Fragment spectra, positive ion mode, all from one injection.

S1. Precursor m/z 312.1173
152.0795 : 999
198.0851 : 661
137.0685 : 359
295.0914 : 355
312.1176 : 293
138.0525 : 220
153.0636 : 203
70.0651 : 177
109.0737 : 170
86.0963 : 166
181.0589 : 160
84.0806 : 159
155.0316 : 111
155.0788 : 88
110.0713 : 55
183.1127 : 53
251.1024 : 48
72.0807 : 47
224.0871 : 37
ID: Likely formula C11H19N3O6 ([M+Na]+, ion C11H19N3NaO6+). Likely class: Carboxylic acids and derivatives. RT 78 s.
Fragment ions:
  70.0651 = C4H8N+
  72.0807 = C4H10N+
  84.0806 = C5H10N+
  86.0963 = C5H12N+
  109.0737 = C4H10N2Na+
  110.0713 = C5H8N3+
  137.0685 = C5H10N2NaO+
  138.0525 = C5H9NNaO2+
  152.0795 = C5H11N3NaO+
  153.0636 = C5H10N2NaO2+
  155.0316 = C5H8NaO4+
  155.0788 = C5H12N2NaO2+
  181.0589 = C6H10N2NaO3+
  183.1127 = C9H15N2O2+
  198.0851 = C6H13N3NaO3+
  312.1176 = C11H19N3NaO6+ (precursor)
Structure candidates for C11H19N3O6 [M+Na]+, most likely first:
  NC(=O)NCCCC(NC(=O)CCCC(=O)O)C(=O)O (in silico) 18%
  none of these 82%

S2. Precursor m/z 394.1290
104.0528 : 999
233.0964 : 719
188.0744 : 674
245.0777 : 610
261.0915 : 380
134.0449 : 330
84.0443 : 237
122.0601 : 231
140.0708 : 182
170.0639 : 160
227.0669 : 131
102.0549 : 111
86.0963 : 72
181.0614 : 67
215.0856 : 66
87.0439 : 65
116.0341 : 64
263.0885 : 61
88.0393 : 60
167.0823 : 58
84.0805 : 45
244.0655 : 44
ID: Likely formula C14H23N3O8S ([M+H]+, ion C14H24N3O8S+). RT 75 s.
Fragment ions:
  84.0443 = C4H6NO+
  84.0805 = C5H10N+
  86.0963 = C5H12N+
  87.0439 = C4H7O2+
  88.0393 = C3H6NO2+
  102.0549 = C4H8NO2+
  104.0528 = C4H10NS+
  116.0341 = C4H6NO3+
  122.0601 = C7H8NO+
  134.0449 = C4H8NO4+
  140.0708 = C7H10NO2+
  167.0823 = C8H11N2O2+
  170.0639 = C8H12NOS+
  181.0614 = C8H9N2O3+
  188.0744 = C8H14NO2S+
  215.0856 = C9H15N2O2S+
  227.0669 = C9H11N2O5+
  245.0777 = C9H13N2O6+
Structure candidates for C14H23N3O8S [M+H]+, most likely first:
  Met-Glu-Asp, CSCCC(N)C(=O)NC(CCC(=O)O)C(=O)NC(CC(=O)O)C(=O)O 47%
  none of these 53%

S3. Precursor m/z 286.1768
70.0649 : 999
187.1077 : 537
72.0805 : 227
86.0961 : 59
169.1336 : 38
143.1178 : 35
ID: Likely formula C13H23N3O4 ([M+H]+, ion C13H24N3O4+). RT 81 s.
Fragment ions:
  70.0649 = C4H8N+
  72.0805 = C4H10N+
  86.0961 = C5H12N+
  187.1077 = C8H15N2O3+
Structure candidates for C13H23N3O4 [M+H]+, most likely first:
  Val-Pro-Ala, CC(NC(=O)C1CCCN1C(=O)C(N)C(C)C)C(=O)O 46%
  none of these 54%

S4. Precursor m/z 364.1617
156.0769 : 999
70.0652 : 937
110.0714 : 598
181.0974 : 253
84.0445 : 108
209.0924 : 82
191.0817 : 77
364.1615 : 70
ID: Likely formula C16H21N5O5 ([M+H]+, ion C16H22N5O5+). RT 70 s.
Fragment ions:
  70.0652 = C4H8N+
  84.0445 = C4H6NO+
  110.0714 = C5H8N3+
  156.0769 = C6H10N3O2+
  181.0974 = C9H13N2O2+
  191.0817 = C10H11N2O2+
  209.0924 = C10H13N2O3+
  364.1615 = C16H22N5O5+ (precursor)
Structure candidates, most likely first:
  O=C1CCC(C(=O)N2CCCC2C(=O)NC(Cc2cnc[nH]2)C(=O)O)N1 as [M+H]+ (in silico) 17%
  NC(CCC(=O)O)C(=O)N1CCCC1C(=O)NC(Cc1cnc[nH]1)C(=O)O as [M+H-H2O]+ 8%
  O=C1CCC(C(=O)NC(CC2C=NC=N2)C(=O)N2CCCC2C(=O)O)N1 as [M+H]+ 3%
  none of these 72%

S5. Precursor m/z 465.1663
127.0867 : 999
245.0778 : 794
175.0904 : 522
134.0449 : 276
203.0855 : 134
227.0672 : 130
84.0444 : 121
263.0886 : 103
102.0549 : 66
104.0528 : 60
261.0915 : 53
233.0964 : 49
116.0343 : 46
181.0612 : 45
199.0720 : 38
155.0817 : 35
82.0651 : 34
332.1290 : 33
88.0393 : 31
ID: Likely formula C17H28N4O9S ([M+H]+, ion C17H29N4O9S+). Likely class: Polypeptides. RT 82 s.
Fragment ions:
  84.0444 = C4H6NO+
  102.0549 = C4H8NO2+
  104.0528 = C4H10NS+
  116.0343 = C4H6NO3+
  127.0867 = C6H11N2O+
  134.0449 = C4H8NO4+
  175.0904 = C7H15N2OS+
  181.0612 = C8H9N2O3+
Structure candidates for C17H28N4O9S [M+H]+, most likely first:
  CSCCC(NC(=O)C(C)N)C(=O)NC(CCC(=O)O)C(=O)NC(CC(=O)O)C(=O)O (in silico) 18%
  none of these 82%

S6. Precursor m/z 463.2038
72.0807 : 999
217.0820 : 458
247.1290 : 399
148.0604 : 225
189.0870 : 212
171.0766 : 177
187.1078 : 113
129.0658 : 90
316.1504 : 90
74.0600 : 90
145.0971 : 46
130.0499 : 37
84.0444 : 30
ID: Likely formula C18H30N4O10 ([M+H]+, ion C18H31N4O10+). Likely class: Polypeptides. RT 81 s.
Fragment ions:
  72.0807 = C4H10N+
  74.0600 = C3H8NO+
  129.0658 = C5H9N2O2+
  145.0971 = C6H13N2O2+
  148.0604 = C5H10NO4+
  171.0766 = C7H11N2O3+
  187.1078 = C8H15N2O3+
  189.0870 = C7H13N2O4+
  217.0820 = C8H13N2O5+
  247.1290 = C10H19N2O5+
  316.1504 = C13H22N3O6+
Structure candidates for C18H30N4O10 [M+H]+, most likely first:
  CC(C)C(NC(=O)C(CC(=O)O)NC(=O)C(N)C(C)O)C(=O)NC(CCC(=O)O)C(=O)O (in silico) 21%
  none of these 79%

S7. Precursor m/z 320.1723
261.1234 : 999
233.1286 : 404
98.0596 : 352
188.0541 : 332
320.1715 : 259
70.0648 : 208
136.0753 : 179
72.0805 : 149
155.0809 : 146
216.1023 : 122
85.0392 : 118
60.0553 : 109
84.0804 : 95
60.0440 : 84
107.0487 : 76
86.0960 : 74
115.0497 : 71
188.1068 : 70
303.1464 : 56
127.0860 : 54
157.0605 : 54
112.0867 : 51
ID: Likely formula C15H21N5O3 ([M+H]+, ion C15H22N5O3+). RT 79 s.
Fragment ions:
  60.0440 = C2H6NO+
  70.0648 = C4H8N+
  72.0805 = C4H10N+
  84.0804 = C5H10N+
  85.0392 = C3H5N2O+
  86.0960 = C5H12N+
  98.0596 = C5H8NO+
  107.0487 = C7H7O+
  112.0867 = C5H10N3+
  115.0497 = C4H7N2O2+
  127.0860 = C6H11N2O+
  136.0753 = C8H10NO+
  155.0809 = C7H11N2O2+
  157.0605 = C6H9N2O3+
  188.1068 = C12H14NO+
  216.1023 = C13H14NO2+
  233.1286 = C13H17N2O2+
  261.1234 = C14H17N2O3+
  320.1715 = C15H22N5O3+ (precursor)
Structure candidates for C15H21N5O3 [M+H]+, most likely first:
  N=C(N)NCCCC1NC(=O)C(Cc2ccc(O)cc2)NC1=O 50%
  none of these 50%

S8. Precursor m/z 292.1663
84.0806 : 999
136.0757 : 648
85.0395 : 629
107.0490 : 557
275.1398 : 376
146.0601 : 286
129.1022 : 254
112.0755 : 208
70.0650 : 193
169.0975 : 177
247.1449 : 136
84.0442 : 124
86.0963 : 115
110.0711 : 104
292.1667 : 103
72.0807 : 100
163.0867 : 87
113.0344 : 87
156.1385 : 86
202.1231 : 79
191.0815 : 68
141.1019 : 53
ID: Ion formula C15H22N3O3+; adduct and structure open. Likely class: Carboxylic acids and derivatives. RT 75 s.
Fragment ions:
  70.0650 = C4H8N+
  72.0807 = C4H10N+
  84.0442 = C4H6NO+
  84.0806 = C5H10N+
  85.0395 = C3H5N2O+
  86.0963 = C5H12N+
  107.0490 = C7H7O+
  110.0711 = C5H8N3+
  112.0755 = C6H10NO+
  113.0344 = C4H5N2O2+
  129.1022 = C6H13N2O+
  136.0757 = C8H10NO+
  141.1019 = C7H13N2O+
  146.0601 = C9H8NO+
  156.1385 = C9H18NO+
  163.0867 = C9H11N2O+
  169.0975 = C8H13N2O2+
  191.0815 = C10H11N2O2+
  202.1231 = C13H16NO+
  247.1449 = C14H19N2O2+
  275.1398 = C15H19N2O3+
  292.1667 = C15H22N3O3+ (precursor)

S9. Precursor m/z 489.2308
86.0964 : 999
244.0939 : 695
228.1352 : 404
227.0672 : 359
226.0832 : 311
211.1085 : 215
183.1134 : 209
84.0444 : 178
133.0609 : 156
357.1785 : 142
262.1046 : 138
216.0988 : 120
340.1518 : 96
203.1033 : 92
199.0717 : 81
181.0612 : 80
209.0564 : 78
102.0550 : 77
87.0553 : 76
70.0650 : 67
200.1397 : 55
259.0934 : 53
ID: Likely formula C19H32N6O9 ([M+H]+, ion C19H33N6O9+). RT 67 s.
Fragment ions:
  70.0650 = C4H8N+
  84.0444 = C4H6NO+
  86.0964 = C5H12N+
  87.0553 = C3H7N2O+
  102.0550 = C4H8NO2+
  133.0609 = C4H9N2O3+
  181.0612 = C8H9N2O3+
  183.1134 = C9H15N2O2+
  200.1397 = C9H18N3O2+
  211.1085 = C10H15N2O3+
  226.0832 = C11H14O5+•
  227.0672 = C10H7N6O+
  244.0939 = C11H16O6+•
Structure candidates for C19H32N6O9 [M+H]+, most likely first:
  CC(C)CC(N)C(=O)NC(CC(N)=O)C(=O)NC(CCC(=O)O)C(=O)NC(CC(N)=O)C(=O)O (in silico) 10%
  CCC(C)C(N)C(=O)NC(CC(N)=O)C(=O)NC(CCC(=O)O)C(=O)NC(CC(N)=O)C(=O)O (in silico) 4%
  none of these 86%

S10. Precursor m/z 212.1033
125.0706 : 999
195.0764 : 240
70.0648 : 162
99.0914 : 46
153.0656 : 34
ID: Likely formula C9H13N3O3 ([M+H]+, ion C9H14N3O3+). RT 75 s.
Fragment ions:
  70.0648 = C4H8N+
  99.0914 = C5H11N2+
  125.0706 = C6H9N2O+
  195.0764 = C9H11N2O3+
Structure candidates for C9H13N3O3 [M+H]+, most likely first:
  NC(=O)CC1NC(=O)C2CCCN2C1=O (in silico) 12%
  none of these 88%

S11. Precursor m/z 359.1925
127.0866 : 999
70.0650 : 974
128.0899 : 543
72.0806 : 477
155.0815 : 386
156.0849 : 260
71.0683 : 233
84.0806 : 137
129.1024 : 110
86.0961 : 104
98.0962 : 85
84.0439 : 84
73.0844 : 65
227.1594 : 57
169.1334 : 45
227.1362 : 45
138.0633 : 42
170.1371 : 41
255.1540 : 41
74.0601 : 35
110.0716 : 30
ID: Likely formula C15H26N4O6 ([M+H]+, ion C15H27N4O6+). RT 84 s.
Fragment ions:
  70.0650 = C4H8N+
  72.0806 = C4H10N+
  84.0439 = C4H6NO+
  84.0806 = C5H10N+
  86.0961 = C5H12N+
  98.0962 = C6H12N+
  127.0866 = C6H11N2O+
  129.1024 = C6H13N2O+
  155.0815 = C7H11N2O2+
  169.1334 = C9H17N2O+
  255.1540 = C9H23N2O6+
Structure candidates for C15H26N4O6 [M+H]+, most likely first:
  CC(C)C(NC(=O)C1CCCN1C(=O)CN)C(=O)NC(CO)C(=O)O (in silico) 19%
  none of these 81%

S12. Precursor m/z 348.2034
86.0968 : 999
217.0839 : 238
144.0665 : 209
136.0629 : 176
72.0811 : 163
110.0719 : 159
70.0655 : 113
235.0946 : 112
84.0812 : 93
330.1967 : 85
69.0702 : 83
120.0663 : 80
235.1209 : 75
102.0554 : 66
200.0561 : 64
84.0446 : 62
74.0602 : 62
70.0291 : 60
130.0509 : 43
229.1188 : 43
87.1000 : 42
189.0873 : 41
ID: Ion formula C17H26N5O3+; adduct and structure open. This ion alone may not settle the call. RT 85 s.
Fragment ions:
  69.0702 = C5H9+
  70.0291 = C3H4NO+
  70.0655 = C4H8N+
  72.0811 = C4H10N+
  74.0602 = C3H8NO+
  84.0446 = C4H6NO+
  84.0812 = C5H10N+
  86.0968 = C5H12N+
  102.0554 = C4H8NO2+
  110.0719 = C5H8N3+
  120.0663 = C4H10NO3+
  136.0629 = C7H8N2O+•
  217.0839 = C11H11N3O2+•
  235.0946 = C11H13N3O3+•

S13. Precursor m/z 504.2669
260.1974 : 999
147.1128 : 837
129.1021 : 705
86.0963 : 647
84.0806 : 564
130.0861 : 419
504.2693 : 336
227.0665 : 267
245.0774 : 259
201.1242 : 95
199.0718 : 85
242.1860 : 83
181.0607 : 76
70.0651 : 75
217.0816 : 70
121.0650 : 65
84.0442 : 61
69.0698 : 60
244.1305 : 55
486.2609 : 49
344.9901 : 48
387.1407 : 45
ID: Likely formula C21H37N5O9 ([M+H]+, ion C21H38N5O9+). Likely class: Polypeptides. RT 70 s.
Fragment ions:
  69.0698 = C5H9+
  70.0651 = C4H8N+
  84.0442 = C4H6NO+
  84.0806 = C5H10N+
  86.0963 = C5H12N+
  121.0650 = C8H9O+
  129.1021 = C6H13N2O+
  130.0861 = C6H12NO2+
  147.1128 = C6H15N2O2+
  181.0607 = C8H9N2O3+
  199.0718 = C8H11N2O4+
  201.1242 = C9H17N2O3+
  217.0816 = C8H13N2O5+
  227.0665 = C9H11N2O5+
  242.1860 = C12H24N3O2+
  245.0774 = C9H13N2O6+
  260.1974 = C12H26N3O3+
  387.1407 = C16H23N2O9+
  504.2693 = C21H38N5O9+ (precursor)
Structure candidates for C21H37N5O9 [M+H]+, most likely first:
  CCC(C)C(NC(=O)C(CC(=O)O)NC(=O)C(N)CCC(=O)O)C(=O)NC(CCCCN)C(=O)O (in silico) 15%
  none of these 85%

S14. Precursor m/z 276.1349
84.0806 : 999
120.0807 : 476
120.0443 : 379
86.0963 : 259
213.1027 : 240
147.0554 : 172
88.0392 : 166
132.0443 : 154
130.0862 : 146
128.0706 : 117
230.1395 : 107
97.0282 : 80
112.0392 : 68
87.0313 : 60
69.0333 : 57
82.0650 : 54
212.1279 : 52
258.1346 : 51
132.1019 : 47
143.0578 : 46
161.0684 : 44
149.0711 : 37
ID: Best ion formula, uncertain: C14H18N3O3+. RT 78 s.
Fragment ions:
  69.0333 = C4H5O+
  82.0650 = C5H8N+
  84.0806 = C5H10N+
  86.0963 = C5H12N+
  88.0392 = C3H6NO2+
  97.0282 = C5H5O2+
  112.0392 = C5H6NO2+
  120.0443 = C7H6NO+
  120.0807 = C8H10N+
  128.0706 = C6H10NO2+
  130.0862 = C6H12NO2+
  132.0443 = C8H6NO+
  132.1019 = C6H14NO2+
  147.0554 = C8H7N2O+
  213.1027 = C13H13N2O+

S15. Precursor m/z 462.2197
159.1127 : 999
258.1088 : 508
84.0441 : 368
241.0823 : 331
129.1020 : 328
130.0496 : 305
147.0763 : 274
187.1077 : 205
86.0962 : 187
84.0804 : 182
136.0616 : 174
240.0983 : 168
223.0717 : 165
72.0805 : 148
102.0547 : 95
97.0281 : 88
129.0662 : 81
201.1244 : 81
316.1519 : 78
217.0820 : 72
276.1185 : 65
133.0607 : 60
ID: Likely formula C18H31N5O9 ([M+H]+, ion C18H32N5O9+). RT 73 s.
Fragment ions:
  72.0805 = C4H10N+
  84.0441 = C4H6NO+
  84.0804 = C5H10N+
  86.0962 = C5H12N+
  97.0281 = C5H5O2+
  102.0547 = C4H8NO2+
  129.0662 = C5H9N2O2+
  129.1020 = C6H13N2O+
  130.0496 = C5H8NO3+
  133.0607 = C4H9N2O3+
  136.0616 = C5H6N5+
  147.0763 = C5H11N2O3+
  159.1127 = C7H15N2O2+
  187.1077 = C8H15N2O3+
  217.0820 = C8H13N2O5+
  223.0717 = C10H11N2O4+
  240.0983 = C10H14N3O4+
  241.0823 = C10H13N2O5+
  258.1088 = C10H16N3O5+
  276.1185 = C10H18N3O6+
Structure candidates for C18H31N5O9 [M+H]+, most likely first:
  CC(C)C(NC(=O)C(N)CO)C(=O)NC(CCC(=O)O)C(=O)NC(CCC(N)=O)C(=O)O (in silico) 13%
  none of these 87%

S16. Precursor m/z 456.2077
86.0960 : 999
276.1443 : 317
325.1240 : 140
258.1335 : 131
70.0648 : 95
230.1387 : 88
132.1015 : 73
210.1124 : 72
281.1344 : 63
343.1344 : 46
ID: Likely formula C18H33NO12 ([M+H]+, ion C18H34NO12+). Likely class: Saccharolipids. RT 77 s.
Fragment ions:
  70.0648 = C4H8N+
  86.0960 = C5H12N+
  132.1015 = C6H14NO2+
  210.1124 = C11H16NO3+
  230.1387 = C11H20NO4+
  258.1335 = C12H20NO5+
  276.1443 = C12H22NO6+

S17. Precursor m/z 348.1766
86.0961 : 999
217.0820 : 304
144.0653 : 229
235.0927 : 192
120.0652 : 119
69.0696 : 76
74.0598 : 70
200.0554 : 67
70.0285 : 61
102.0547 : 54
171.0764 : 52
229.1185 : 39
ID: Likely formula C14H25N3O7 ([M+H]+, ion C14H26N3O7+). RT 77 s.
Fragment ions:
  69.0696 = C5H9+
  70.0285 = C3H4NO+
  74.0598 = C3H8NO+
  86.0961 = C5H12N+
  102.0547 = C4H8NO2+
  120.0652 = C4H10NO3+
  144.0653 = C6H10NO3+
  171.0764 = C7H11N2O3+
  200.0554 = C8H10NO5+
  217.0820 = C8H13N2O5+
  235.0927 = C8H15N2O6+

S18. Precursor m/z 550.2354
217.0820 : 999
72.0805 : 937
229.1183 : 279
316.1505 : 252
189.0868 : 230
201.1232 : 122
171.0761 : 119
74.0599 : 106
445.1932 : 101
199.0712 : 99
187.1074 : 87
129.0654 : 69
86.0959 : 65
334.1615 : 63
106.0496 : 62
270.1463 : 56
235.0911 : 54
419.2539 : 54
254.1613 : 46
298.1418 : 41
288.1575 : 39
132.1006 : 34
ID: Likely formula C21H35N5O12 ([M+H]+, ion C21H36N5O12+). RT 78 s.
Fragment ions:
  72.0805 = C4H10N+
  74.0599 = C3H8NO+
  86.0959 = C5H12N+
  106.0496 = C3H8NO3+
  129.0654 = C5H9N2O2+
  171.0761 = C7H11N2O3+
  187.1074 = C8H15N2O3+
  189.0868 = C7H13N2O4+
  199.0712 = C8H11N2O4+
  201.1232 = C9H17N2O3+
  217.0820 = C8H13N2O5+
  229.1183 = C10H17N2O4+
  254.1613 = C11H20N5O2+
  316.1505 = C13H22N3O6+
  334.1615 = C13H24N3O7+
  445.1932 = C18H29N4O9+
Structure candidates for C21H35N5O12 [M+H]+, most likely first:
  CC(C)C(NC(=O)C(CC(=O)O)NC(=O)C(N)C(C)O)C(=O)NC(CCC(=O)O)C(=O)NC(CO)C(=O)O (in silico) 11%
  none of these 89%

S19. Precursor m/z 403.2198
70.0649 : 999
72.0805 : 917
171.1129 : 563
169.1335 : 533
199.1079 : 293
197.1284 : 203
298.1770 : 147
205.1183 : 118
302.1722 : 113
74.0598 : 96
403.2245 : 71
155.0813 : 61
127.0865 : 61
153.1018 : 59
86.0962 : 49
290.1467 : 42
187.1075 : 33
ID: Likely formula C17H30N4O7 ([M+H]+, ion C17H31N4O7+). Likely class: Polypeptides. RT 85 s.
Fragment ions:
  70.0649 = C4H8N+
  72.0805 = C4H10N+
  74.0598 = C3H8NO+
  86.0962 = C5H12N+
  127.0865 = C6H11N2O+
  153.1018 = C8H13N2O+
  155.0813 = C7H11N2O2+
  169.1335 = C9H17N2O+
  171.1129 = C8H15N2O2+
  197.1284 = C10H17N2O2+
  199.1079 = C9H15N2O3+
  205.1183 = C8H17N2O4+
Structure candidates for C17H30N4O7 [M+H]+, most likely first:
  CC(C)C(NC(=O)C1CCCN1C(=O)C(N)C(C)O)C(=O)NC(CO)C(=O)O (in silico) 19%
  none of these 81%

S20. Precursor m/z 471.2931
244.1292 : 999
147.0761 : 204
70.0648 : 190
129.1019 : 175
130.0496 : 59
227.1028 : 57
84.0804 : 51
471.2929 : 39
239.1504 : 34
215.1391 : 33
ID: Ion formula C21H39N6O6+; adduct and structure open. RT 67 s.
Fragment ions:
  70.0648 = C4H8N+
  84.0804 = C5H10N+
  129.1019 = C6H13N2O+
  130.0496 = C5H8NO3+
  147.0761 = C5H11N2O3+
  227.1028 = C10H15N2O4+
  244.1292 = C10H18N3O4+
  471.2929 = C21H39N6O6+ (precursor)

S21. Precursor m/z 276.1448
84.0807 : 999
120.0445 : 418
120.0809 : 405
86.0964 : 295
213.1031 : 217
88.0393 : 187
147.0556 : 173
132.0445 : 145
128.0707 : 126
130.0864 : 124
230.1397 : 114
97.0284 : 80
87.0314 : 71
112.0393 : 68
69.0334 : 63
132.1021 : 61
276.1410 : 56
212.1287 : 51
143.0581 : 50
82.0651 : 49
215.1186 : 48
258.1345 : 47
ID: Ion formula C12H22NO6+; adduct and structure open. RT 77 s.
Fragment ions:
  69.0334 = C4H5O+
  82.0651 = C5H8N+
  84.0807 = C5H10N+
  86.0964 = C5H12N+
  88.0393 = C3H6NO2+
  97.0284 = C5H5O2+
  112.0393 = C5H6NO2+
  120.0445 = C7H6NO+
  120.0809 = C8H10N+
  128.0707 = C6H10NO2+
  130.0864 = C6H12NO2+
  132.0445 = C8H6NO+
  132.1021 = C6H14NO2+
  212.1287 = C11H18NO3+
  258.1345 = C12H20NO5+
  276.1410 = C12H22NO6+ (precursor)

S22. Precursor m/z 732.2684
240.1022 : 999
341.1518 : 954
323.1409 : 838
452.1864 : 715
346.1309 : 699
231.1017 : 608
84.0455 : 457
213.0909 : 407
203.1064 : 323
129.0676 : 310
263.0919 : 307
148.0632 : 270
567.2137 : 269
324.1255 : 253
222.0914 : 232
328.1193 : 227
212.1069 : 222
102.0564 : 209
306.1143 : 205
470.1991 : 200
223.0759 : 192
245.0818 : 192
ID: Unknown. RT 83 s.

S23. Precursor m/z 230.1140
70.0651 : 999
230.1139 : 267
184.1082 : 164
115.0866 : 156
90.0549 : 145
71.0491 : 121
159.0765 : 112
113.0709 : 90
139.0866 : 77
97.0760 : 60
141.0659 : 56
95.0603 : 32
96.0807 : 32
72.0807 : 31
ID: Ion formula C9H16N3O4+; adduct and structure open. Likely class: Carboxylic acids and derivatives. Possibly formed in the source. RT 76 s.
Fragment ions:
  70.0651 = C4H8N+
  71.0491 = C4H7O+
  90.0549 = C3H8NO2+
  97.0760 = C5H9N2+
  113.0709 = C5H9N2O+
  115.0866 = C5H11N2O+
  139.0866 = C7H11N2O+
  141.0659 = C6H9N2O2+
  159.0765 = C6H11N2O3+
  184.1082 = C8H14N3O2+
  230.1139 = C9H16N3O4+ (precursor)

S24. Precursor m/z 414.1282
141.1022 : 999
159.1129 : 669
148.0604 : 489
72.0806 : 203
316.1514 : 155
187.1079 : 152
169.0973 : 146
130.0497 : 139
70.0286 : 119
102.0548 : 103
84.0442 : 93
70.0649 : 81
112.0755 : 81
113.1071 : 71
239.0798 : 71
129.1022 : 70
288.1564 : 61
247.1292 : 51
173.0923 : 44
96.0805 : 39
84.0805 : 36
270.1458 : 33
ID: Likely formula C13H24N3O10P ([M+H]+, ion C13H25N3O10P+). RT 71 s.
Fragment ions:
  70.0286 = C3H4NO+
  70.0649 = C4H8N+
  72.0806 = C4H10N+
  84.0442 = C4H6NO+
  102.0548 = C4H8NO2+
  112.0755 = C6H10NO+
  113.1071 = C6H13N2+
  129.1022 = C6H13N2O+
  130.0497 = C5H8NO3+
  141.1022 = C7H13N2O+
  148.0604 = C5H10NO4+
  159.1129 = C7H15N2O2+
  169.0973 = C8H13N2O2+
  173.0923 = C7H13N2O3+
  187.1079 = C8H15N2O3+
  239.0798 = C7H16N2O5P+
  247.1292 = C10H19N2O5+
  288.1564 = C12H22N3O5+
  316.1514 = C13H22N3O6+
Structure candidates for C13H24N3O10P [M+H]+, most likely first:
  CC(C)C(NC(=O)C(N)COP(=O)(O)O)C(=O)NC(CCC(=O)O)C(=O)O (in silico) 21%
  none of these 79%

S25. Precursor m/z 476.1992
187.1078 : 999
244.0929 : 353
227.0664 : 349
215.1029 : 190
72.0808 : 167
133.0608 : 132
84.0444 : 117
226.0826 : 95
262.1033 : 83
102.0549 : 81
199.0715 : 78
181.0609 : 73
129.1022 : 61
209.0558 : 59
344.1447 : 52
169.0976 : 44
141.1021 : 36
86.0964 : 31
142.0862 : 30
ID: Likely formula C18H29N5O10 ([M+H]+, ion C18H30N5O10+). Likely class: Polypeptides. RT 67 s.
Fragment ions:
  72.0808 = C4H10N+
  84.0444 = C4H6NO+
  102.0549 = C4H8NO2+
  129.1022 = C6H13N2O+
  133.0608 = C4H9N2O3+
  169.0976 = C8H13N2O2+
  181.0609 = C8H9N2O3+
  187.1078 = C8H15N2O3+
  199.0715 = C8H11N2O4+
  209.0558 = C9H9N2O4+
  215.1029 = C9H15N2O4+
  226.0826 = C9H12N3O4+
  227.0664 = C9H11N2O5+
  244.0929 = C9H14N3O5+
  262.1033 = C9H16N3O6+
  344.1447 = C14H22N3O7+
Structure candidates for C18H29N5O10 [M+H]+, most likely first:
  CC(C)C(NC(=O)C(N)CC(=O)O)C(=O)NC(CCC(=O)O)C(=O)NC(CC(N)=O)C(=O)O (in silico) 20%
  none of these 80%

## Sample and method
Sample origin: Escherichia coli
Instrument: Orbitrap ID-X
Preparation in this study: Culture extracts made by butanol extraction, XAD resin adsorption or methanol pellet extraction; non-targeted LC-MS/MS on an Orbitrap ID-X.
Sample: medium: LB; method: Orbitrap ID-X LC-MS/MS; extract: methanol pellet extraction
Data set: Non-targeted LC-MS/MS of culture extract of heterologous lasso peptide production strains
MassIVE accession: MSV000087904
